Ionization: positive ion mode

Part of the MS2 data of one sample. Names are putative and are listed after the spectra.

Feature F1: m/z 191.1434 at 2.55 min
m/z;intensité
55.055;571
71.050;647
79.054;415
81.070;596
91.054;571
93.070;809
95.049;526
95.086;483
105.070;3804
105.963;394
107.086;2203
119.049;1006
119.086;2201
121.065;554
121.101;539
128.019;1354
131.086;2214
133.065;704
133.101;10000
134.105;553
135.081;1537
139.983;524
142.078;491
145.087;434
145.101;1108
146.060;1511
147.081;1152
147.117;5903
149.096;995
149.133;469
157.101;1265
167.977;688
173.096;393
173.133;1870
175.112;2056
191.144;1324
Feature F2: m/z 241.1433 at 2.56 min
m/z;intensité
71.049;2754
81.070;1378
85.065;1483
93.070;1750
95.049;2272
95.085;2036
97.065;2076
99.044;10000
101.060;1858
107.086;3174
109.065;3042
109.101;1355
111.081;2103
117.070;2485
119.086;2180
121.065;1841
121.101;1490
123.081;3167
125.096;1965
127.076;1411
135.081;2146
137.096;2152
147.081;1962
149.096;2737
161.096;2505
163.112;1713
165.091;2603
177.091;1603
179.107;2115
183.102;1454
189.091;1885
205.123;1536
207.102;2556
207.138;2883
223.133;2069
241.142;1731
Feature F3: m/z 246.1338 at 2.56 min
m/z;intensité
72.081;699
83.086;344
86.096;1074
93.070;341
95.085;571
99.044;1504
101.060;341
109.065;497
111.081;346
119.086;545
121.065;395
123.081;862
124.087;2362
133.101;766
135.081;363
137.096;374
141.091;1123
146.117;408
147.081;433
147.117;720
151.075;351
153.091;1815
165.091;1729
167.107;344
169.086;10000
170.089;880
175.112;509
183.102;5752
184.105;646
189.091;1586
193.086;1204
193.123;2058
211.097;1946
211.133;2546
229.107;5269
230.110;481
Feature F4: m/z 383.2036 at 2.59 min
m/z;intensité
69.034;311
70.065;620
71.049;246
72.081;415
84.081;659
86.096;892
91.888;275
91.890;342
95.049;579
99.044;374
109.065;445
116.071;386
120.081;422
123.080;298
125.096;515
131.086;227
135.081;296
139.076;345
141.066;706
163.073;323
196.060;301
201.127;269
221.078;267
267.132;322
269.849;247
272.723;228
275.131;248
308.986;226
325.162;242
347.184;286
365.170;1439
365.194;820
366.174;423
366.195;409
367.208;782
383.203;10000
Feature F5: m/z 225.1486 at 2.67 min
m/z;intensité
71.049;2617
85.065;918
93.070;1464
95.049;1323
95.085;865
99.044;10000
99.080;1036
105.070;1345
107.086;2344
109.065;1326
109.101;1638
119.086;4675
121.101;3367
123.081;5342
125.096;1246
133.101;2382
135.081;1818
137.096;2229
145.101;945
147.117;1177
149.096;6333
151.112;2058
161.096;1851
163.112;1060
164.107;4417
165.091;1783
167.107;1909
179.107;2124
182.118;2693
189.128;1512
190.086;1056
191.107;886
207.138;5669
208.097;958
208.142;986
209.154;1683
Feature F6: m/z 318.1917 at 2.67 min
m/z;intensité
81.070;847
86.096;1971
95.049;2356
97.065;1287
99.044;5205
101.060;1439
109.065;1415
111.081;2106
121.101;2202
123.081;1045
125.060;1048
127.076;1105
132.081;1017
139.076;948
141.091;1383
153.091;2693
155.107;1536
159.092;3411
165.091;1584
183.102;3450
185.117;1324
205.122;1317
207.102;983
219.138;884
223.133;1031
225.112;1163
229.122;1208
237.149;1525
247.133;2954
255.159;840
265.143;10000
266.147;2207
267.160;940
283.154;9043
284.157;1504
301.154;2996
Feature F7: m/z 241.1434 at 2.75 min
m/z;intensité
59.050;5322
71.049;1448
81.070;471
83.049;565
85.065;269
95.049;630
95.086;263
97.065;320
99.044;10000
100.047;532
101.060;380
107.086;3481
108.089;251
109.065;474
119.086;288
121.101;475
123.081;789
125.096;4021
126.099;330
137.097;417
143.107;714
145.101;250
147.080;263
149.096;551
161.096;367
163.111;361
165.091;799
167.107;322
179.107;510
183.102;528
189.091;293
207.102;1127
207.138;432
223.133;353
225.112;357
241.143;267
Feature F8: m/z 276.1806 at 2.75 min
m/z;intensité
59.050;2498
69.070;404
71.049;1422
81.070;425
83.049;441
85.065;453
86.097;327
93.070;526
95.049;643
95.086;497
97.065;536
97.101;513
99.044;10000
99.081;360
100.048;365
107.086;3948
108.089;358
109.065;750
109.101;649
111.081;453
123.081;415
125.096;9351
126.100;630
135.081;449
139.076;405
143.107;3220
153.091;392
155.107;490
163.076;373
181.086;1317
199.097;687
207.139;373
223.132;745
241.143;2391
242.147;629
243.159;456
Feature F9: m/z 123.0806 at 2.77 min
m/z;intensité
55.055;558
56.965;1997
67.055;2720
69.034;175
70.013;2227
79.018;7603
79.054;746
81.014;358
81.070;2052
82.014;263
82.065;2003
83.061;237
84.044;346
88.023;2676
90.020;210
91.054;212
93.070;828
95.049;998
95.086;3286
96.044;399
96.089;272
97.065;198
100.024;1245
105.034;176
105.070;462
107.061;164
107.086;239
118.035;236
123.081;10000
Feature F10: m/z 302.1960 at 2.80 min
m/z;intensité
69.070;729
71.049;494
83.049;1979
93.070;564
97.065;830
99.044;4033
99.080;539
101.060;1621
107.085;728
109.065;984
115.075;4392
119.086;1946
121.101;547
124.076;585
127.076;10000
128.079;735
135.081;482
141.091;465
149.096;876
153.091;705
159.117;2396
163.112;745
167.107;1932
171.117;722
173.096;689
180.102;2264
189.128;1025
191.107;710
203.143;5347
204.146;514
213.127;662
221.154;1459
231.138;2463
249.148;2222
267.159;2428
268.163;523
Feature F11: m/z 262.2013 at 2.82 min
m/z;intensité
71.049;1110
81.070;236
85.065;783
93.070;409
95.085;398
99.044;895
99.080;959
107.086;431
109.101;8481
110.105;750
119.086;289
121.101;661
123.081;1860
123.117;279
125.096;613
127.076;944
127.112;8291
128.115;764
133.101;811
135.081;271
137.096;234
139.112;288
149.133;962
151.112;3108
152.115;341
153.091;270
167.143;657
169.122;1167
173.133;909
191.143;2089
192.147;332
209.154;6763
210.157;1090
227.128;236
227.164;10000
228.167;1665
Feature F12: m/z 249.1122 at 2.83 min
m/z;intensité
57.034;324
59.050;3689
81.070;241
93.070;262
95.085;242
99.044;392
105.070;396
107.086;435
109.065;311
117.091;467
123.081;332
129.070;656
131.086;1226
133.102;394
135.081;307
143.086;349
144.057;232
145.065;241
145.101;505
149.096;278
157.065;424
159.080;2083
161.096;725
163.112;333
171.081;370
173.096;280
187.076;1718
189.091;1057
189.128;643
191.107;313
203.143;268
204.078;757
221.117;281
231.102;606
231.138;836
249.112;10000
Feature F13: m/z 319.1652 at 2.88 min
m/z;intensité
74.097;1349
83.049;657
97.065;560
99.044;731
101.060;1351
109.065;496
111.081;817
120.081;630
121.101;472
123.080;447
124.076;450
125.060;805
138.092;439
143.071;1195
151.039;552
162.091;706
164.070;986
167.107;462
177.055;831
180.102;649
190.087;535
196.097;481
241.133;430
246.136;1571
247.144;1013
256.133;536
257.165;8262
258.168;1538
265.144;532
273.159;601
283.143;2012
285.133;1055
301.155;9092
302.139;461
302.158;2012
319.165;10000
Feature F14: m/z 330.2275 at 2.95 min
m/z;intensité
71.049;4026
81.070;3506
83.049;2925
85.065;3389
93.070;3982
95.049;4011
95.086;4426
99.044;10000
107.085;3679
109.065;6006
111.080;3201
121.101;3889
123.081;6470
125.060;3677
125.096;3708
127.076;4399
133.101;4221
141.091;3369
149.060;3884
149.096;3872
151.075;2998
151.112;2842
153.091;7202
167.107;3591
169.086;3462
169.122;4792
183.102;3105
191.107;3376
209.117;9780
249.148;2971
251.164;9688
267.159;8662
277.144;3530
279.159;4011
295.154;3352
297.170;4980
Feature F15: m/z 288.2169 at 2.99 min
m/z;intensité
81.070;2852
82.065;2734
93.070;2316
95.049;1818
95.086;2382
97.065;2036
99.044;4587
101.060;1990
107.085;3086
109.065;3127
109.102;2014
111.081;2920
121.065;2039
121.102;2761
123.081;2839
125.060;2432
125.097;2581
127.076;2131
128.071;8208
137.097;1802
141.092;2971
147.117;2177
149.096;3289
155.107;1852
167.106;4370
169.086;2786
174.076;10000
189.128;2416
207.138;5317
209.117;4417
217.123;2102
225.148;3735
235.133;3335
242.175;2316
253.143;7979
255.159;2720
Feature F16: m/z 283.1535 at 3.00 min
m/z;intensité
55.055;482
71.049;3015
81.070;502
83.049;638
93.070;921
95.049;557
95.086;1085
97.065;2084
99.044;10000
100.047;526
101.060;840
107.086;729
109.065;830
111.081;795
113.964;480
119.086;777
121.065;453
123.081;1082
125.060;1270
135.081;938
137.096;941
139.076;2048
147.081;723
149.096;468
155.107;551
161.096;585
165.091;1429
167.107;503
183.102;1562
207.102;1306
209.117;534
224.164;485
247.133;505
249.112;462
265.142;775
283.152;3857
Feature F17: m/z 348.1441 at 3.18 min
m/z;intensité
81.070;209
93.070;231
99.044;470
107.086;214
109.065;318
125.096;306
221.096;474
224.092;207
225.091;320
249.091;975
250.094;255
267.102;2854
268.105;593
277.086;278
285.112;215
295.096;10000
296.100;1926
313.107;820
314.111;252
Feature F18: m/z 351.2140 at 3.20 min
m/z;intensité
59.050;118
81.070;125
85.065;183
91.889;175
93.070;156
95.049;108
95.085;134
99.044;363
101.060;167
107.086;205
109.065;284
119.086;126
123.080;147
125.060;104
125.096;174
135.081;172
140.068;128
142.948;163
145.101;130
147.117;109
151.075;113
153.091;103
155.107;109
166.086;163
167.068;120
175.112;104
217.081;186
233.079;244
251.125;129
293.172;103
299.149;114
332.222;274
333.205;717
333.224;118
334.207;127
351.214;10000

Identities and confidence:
F1 (191.1434): Composition C13H19O+; not identified further.
Assigned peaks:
  55.055 C4H7+
  71.050 C4H7O+
  79.054 C6H7+
  81.070 C6H9+
  91.054 C7H7+
  93.070 C7H9+
  95.049 C6H7O+
  95.086 C7H11+
  105.070 C8H9+
  107.086 C8H11+
  119.049 C8H7O+
  119.086 C9H11+
  121.065 C8H9O+
  121.101 C9H13+
  131.086 C10H11+
  133.065 C9H9O+
  133.101 C10H13+
  135.081 C9H11O+
  145.101 C11H13+
  147.081 C10H11O+
  147.117 C11H15+
  149.096 C10H13O+
  149.133 C11H17+
  157.101 C12H13+
  173.133 C13H17+
  175.112 C12H15O+
  191.144 C13H19O+ (precursor)
F2 (241.1433): Composition C13H21O4+; not identified further.
Assigned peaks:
  71.049 C4H7O+
  81.070 C6H9+
  85.065 C5H9O+
  93.070 C7H9+
  95.049 C6H7O+
  95.085 C7H11+
  97.065 C6H9O+
  99.044 C5H7O2+
  101.060 C5H9O2+
  107.086 C8H11+
  109.065 C7H9O+
  109.101 C8H13+
  111.081 C7H11O+
  117.070 C9H9+
  119.086 C9H11+
  121.065 C8H9O+
  121.101 C9H13+
  123.081 C8H11O+
  125.096 C8H13O+
  127.076 C7H11O2+
  135.081 C9H11O+
  137.096 C9H13O+
  147.081 C10H11O+
  149.096 C10H13O+
  161.096 C11H13O+
  163.112 C11H15O+
  165.091 C10H13O2+
  177.091 C11H13O2+
  179.107 C11H15O2+
  183.102 C10H15O3+
  189.091 C12H13O2+
  205.123 C13H17O2+
  207.102 C12H15O3+
  223.133 C13H19O3+
  241.142 C13H21O4+ (precursor)
F3 (246.1338): Likely formula C11H16O5 ([M+NH4]+, ion C11H20NO5+).
Assigned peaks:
  95.085 C7H11+
  99.044 C5H7O2+
  109.065 C7H9O+
  119.086 C9H11+
  123.081 C8H11O+
  133.101 C10H13+
  141.091 C8H13O2+
  147.081 C10H11O+
  153.091 C9H13O2+
  165.091 C10H13O2+
  169.086 C9H13O3+
  183.102 C10H15O3+
  193.086 C11H13O3+
  211.097 C11H15O4+
  229.107 C11H17O5+
F4 (383.2036): Formula C16H26N6O5 ([M+H]+), rings plus double bonds: 7. No structure assigned.
Assigned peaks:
  69.034 C4H5O+
  70.065 C4H8N+
  71.049 C4H7O+
  72.081 C4H10N+
  84.081 C5H10N+
  86.096 C5H12N+
  95.049 C6H7O+
  99.044 C5H7O2+
  109.065 C7H9O+
  116.071 C5H10NO2+
  120.081 C8H10N+
  123.080 C8H11O+
  125.096 C8H13O+
  131.086 C10H11+
  135.081 C9H11O+
  139.076 C8H11O2+
  141.066 C6H9N2O2+
  163.073 C6H7N6+
  196.060 C9H10NO4+
  221.078 C8H9N6O2+
  267.132 C11H17N5O3+•
  325.162 C13H21N6O4+
  347.184 C16H23N6O3+
  365.170 C16H23N5O5+•
  365.194 C16H25N6O4+
  383.203 C16H27N6O5+ (precursor)
F5 (225.1486): Composition C13H21O3+; not identified further.
Assigned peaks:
  71.049 C4H7O+
  85.065 C5H9O+
  93.070 C7H9+
  95.049 C6H7O+
  95.085 C7H11+
  99.044 C5H7O2+
  99.080 C6H11O+
  105.070 C8H9+
  107.086 C8H11+
  109.065 C7H9O+
  109.101 C8H13+
  119.086 C9H11+
  121.101 C9H13+
  123.081 C8H11O+
  125.096 C8H13O+
  133.101 C10H13+
  135.081 C9H11O+
  137.096 C9H13O+
  145.101 C11H13+
  147.117 C11H15+
  149.096 C10H13O+
  151.112 C10H15O+
  161.096 C11H13O+
  163.112 C11H15O+
  165.091 C10H13O2+
  167.107 C10H15O2+
  179.107 C11H15O2+
  189.128 C13H17O+
  191.107 C12H15O2+
  207.138 C13H19O2+
F6 (318.1917): Likely formula C15H24O6 ([M+NH4]+, ion C15H28NO6+).
Assigned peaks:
  81.070 C6H9+
  95.049 C6H7O+
  97.065 C6H9O+
  99.044 C5H7O2+
  101.060 C5H9O2+
  109.065 C7H9O+
  111.081 C7H11O+
  121.101 C9H13+
  123.081 C8H11O+
  125.060 C7H9O2+
  127.076 C7H11O2+
  139.076 C8H11O2+
  141.091 C8H13O2+
  153.091 C9H13O2+
  155.107 C9H15O2+
  165.091 C10H13O2+
  183.102 C10H15O3+
  185.117 C10H17O3+
  205.122 C13H17O2+
  207.102 C12H15O3+
  219.138 C14H19O2+
  223.133 C13H19O3+
  225.112 C12H17O4+
  229.122 C15H17O2+
  237.149 C14H21O3+
  247.133 C15H19O3+
  255.159 C14H23O4+
  265.143 C15H21O4+
  283.154 C15H23O5+
F7 (241.1434): Composition C13H21O4+; not identified further.
Assigned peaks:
  59.050 C3H7O+
  71.049 C4H7O+
  81.070 C6H9+
  83.049 C5H7O+
  95.049 C6H7O+
  99.044 C5H7O2+
  107.086 C8H11+
  109.065 C7H9O+
  121.101 C9H13+
  123.081 C8H11O+
  125.096 C8H13O+
  137.097 C9H13O+
  143.107 C8H15O2+
  149.096 C10H13O+
  165.091 C10H13O2+
  179.107 C11H15O2+
  183.102 C10H15O3+
  207.102 C12H15O3+
  241.143 C13H21O4+ (precursor)
F8 (276.1806): Likely formula C13H22O5 ([M+NH4]+, ion C13H26NO5+).
Assigned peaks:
  59.050 C3H7O+
  69.070 C5H9+
  71.049 C4H7O+
  81.070 C6H9+
  83.049 C5H7O+
  85.065 C5H9O+
  93.070 C7H9+
  95.049 C6H7O+
  95.086 C7H11+
  97.065 C6H9O+
  97.101 C7H13+
  99.044 C5H7O2+
  107.086 C8H11+
  109.065 C7H9O+
  109.101 C8H13+
  111.081 C7H11O+
  123.081 C8H11O+
  125.096 C8H13O+
  135.081 C9H11O+
  139.076 C8H11O2+
  143.107 C8H15O2+
  155.107 C9H15O2+
  181.086 C10H13O3+
  199.097 C10H15O4+
  223.132 C13H19O3+
  241.143 C13H21O4+
F9 (123.0806): Likely formula C8H10O ([M+H]+, ion C8H11O+).
Assigned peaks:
  55.055 C4H7+
  67.055 C5H7+
  79.018 C5H3O+
  79.054 C6H7+
  81.070 C6H9+
  93.070 C7H9+
  95.049 C6H7O+
  95.086 C7H11+
  105.070 C8H9+
  123.081 C8H11O+ (precursor)
F10 (302.1960): Likely formula C15H24O5 ([M+NH4]+, ion C15H28NO5+).
Assigned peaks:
  69.070 C5H9+
  71.049 C4H7O+
  83.049 C5H7O+
  93.070 C7H9+
  97.065 C6H9O+
  99.044 C5H7O2+
  99.080 C6H11O+
  101.060 C5H9O2+
  107.085 C8H11+
  109.065 C7H9O+
  115.075 C6H11O2+
  119.086 C9H11+
  121.101 C9H13+
  127.076 C7H11O2+
  135.081 C9H11O+
  141.091 C8H13O2+
  149.096 C10H13O+
  153.091 C9H13O2+
  159.117 C12H15+
  163.112 C11H15O+
  167.107 C10H15O2+
  171.117 C13H15+
  173.096 C12H13O+
  189.128 C13H17O+
  191.107 C12H15O2+
  203.143 C14H19O+
  213.127 C15H17O+
  221.154 C14H21O2+
  231.138 C15H19O2+
  249.148 C15H21O3+
  267.159 C15H23O4+
F11 (262.2013): Likely formula C13H24O4 ([M+NH4]+, ion C13H28NO4+).
Assigned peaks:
  71.049 C4H7O+
  85.065 C5H9O+
  93.070 C7H9+
  99.044 C5H7O2+
  99.080 C6H11O+
  107.086 C8H11+
  109.101 C8H13+
  121.101 C9H13+
  123.081 C8H11O+
  125.096 C8H13O+
  127.076 C7H11O2+
  127.112 C8H15O+
  133.101 C10H13+
  149.133 C11H17+
  151.112 C10H15O+
  167.143 C11H19O+
  169.122 C10H17O2+
  173.133 C13H17+
  191.143 C13H19O+
  209.154 C13H21O2+
  227.164 C13H23O3+
Ranked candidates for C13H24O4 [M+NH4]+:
  CC(=O)CCC(O)C1(C)CCC(C(C)(C)O)O1 0.11
  not listed 0.89
F12 (249.1122): Composition C14H17O4+; not identified further.
Assigned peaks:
  57.034 C3H5O+
  59.050 C3H7O+
  81.070 C6H9+
  93.070 C7H9+
  95.085 C7H11+
  99.044 C5H7O2+
  105.070 C8H9+
  107.086 C8H11+
  109.065 C7H9O+
  117.091 C6H13O2+
  123.081 C8H11O+
  129.070 C10H9+
  131.086 C10H11+
  133.102 C10H13+
  135.081 C9H11O+
  143.086 C11H11+
  145.065 C10H9O+
  145.101 C11H13+
  149.096 C10H13O+
  157.065 C11H9O+
  159.080 C11H11O+
  161.096 C11H13O+
  163.112 C11H15O+
  171.081 C12H11O+
  173.096 C12H13O+
  187.076 C12H11O2+
  189.091 C12H13O2+
  191.107 C12H15O2+
  204.078 C12H12O3+•
  221.117 C13H17O3+
  231.102 C14H15O3+
  249.112 C14H17O4+ (precursor)
F13 (319.1652): Likely formula C17H22N2O4 ([M+H]+, ion C17H23N2O4+).
Assigned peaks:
  74.097 C4H12N+
  83.049 C5H7O+
  97.065 C6H9O+
  99.044 C5H7O2+
  101.060 C5H9O2+
  109.065 C7H9O+
  111.081 C7H11O+
  120.081 C8H10N+
  121.101 C9H13+
  123.080 C8H11O+
  124.076 C7H10NO+
  125.060 C7H9O2+
  138.092 C8H12NO+
  143.071 C7H11O3+
  151.039 C8H7O3+
  162.091 C10H12NO+
  164.070 C9H10NO2+
  167.107 C10H15O2+
  177.055 C10H9O3+
  180.102 C10H14NO2+
  190.087 C11H12NO2+
  196.097 C10H14NO3+
  241.133 C15H17N2O+
  246.136 C14H18N2O2+•
  247.144 C14H19N2O2+
  256.133 C16H18NO2+
  257.165 C16H21N2O+
  265.144 C15H21O4+
  283.143 C17H19N2O2+
  301.155 C17H21N2O3+
  302.139 C17H20NO4+
  319.165 C17H23N2O4+ (precursor)
F14 (330.2275): Composition C17H32NO5+; not identified further.
Assigned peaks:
  71.049 C4H7O+
  81.070 C6H9+
  83.049 C5H7O+
  85.065 C5H9O+
  93.070 C7H9+
  95.049 C6H7O+
  95.086 C7H11+
  99.044 C5H7O2+
  107.085 C8H11+
  109.065 C7H9O+
  111.080 C7H11O+
  121.101 C9H13+
  123.081 C8H11O+
  125.060 C7H9O2+
  125.096 C8H13O+
  127.076 C7H11O2+
  133.101 C10H13+
  141.091 C8H13O2+
  149.060 C9H9O2+
  149.096 C10H13O+
  151.075 C9H11O2+
  151.112 C10H15O+
  153.091 C9H13O2+
  167.107 C10H15O2+
  169.086 C9H13O3+
  169.122 C10H17O2+
  183.102 C10H15O3+
  249.148 C15H21O3+
  251.164 C15H23O3+
  267.159 C15H23O4+
F15 (288.2169): Composition C15H30NO4+; not identified further.
Assigned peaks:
  81.070 C6H9+
  93.070 C7H9+
  95.049 C6H7O+
  95.086 C7H11+
  97.065 C6H9O+
  99.044 C5H7O2+
  101.060 C5H9O2+
  107.085 C8H11+
  109.065 C7H9O+
  109.102 C8H13+
  111.081 C7H11O+
  121.065 C8H9O+
  121.102 C9H13+
  123.081 C8H11O+
  125.060 C7H9O2+
  125.097 C8H13O+
  127.076 C7H11O2+
  137.097 C9H13O+
  141.092 C8H13O2+
  147.117 C11H15+
  149.096 C10H13O+
  155.107 C9H15O2+
  174.076 C7H12NO4+
  189.128 C13H17O+
  207.138 C13H19O2+
  225.148 C13H21O3+
  242.175 C13H24NO3+
F16 (283.1535): Composition C15H23O5+; not identified further.
Assigned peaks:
  55.055 C4H7+
  71.049 C4H7O+
  81.070 C6H9+
  83.049 C5H7O+
  93.070 C7H9+
  95.049 C6H7O+
  95.086 C7H11+
  97.065 C6H9O+
  99.044 C5H7O2+
  101.060 C5H9O2+
  107.086 C8H11+
  109.065 C7H9O+
  111.081 C7H11O+
  119.086 C9H11+
  121.065 C8H9O+
  123.081 C8H11O+
  125.060 C7H9O2+
  135.081 C9H11O+
  137.096 C9H13O+
  139.076 C8H11O2+
  147.081 C10H11O+
  149.096 C10H13O+
  155.107 C9H15O2+
  161.096 C11H13O+
  165.091 C10H13O2+
  167.107 C10H15O2+
  183.102 C10H15O3+
  207.102 C12H15O3+
  209.117 C12H17O3+
  247.133 C15H19O3+
  249.112 C14H17O4+
  283.152 C15H23O5+ (precursor)
F17 (348.1441): Likely formula C18H18O6 ([M+NH4]+, ion C18H22NO6+).
Assigned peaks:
  99.044 C5H7O2+
  221.096 C16H13O+
  249.091 C17H13O2+
  267.102 C17H15O3+
  295.096 C18H15O4+
  313.107 C18H17O5+
Ranked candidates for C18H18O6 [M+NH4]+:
  O=C(O)CCc1ccc(O)c(-c2cc(CCC(=O)O)ccc2O)c1 0.21
  2,2-bis(3-hydroxyphenyl)hexanedioic acid, O=C(O)CCCC(C(=O)O)(c1cccc(O)c1)c1cccc(O)c1 0.05
  not listed 0.74
F18 (351.2140): Likely formula C18H32O5 ([M+Na]+, ion C18H32NaO5+).
Assigned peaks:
  59.050 C3H7O+
  81.070 C6H9+
  85.065 C5H9O+
  93.070 C7H9+
  95.049 C6H7O+
  95.085 C7H11+
  99.044 C5H7O2+
  101.060 C5H9O2+
  107.086 C8H11+
  109.065 C7H9O+
  119.086 C9H11+
  123.080 C8H11O+
  125.060 C7H9O2+
  125.096 C8H13O+
  135.081 C9H11O+
  145.101 C11H13+
  147.117 C11H15+
  151.075 C9H11O2+
  153.091 C9H13O2+
  155.107 C9H15O2+
  167.068 C7H12NaO3+
  175.112 C12H15O+
  251.125 C12H20NaO4+
  293.172 C15H26NaO4+
  333.205 C18H30NaO4+
  351.214 C18H32NaO5+ (precursor)
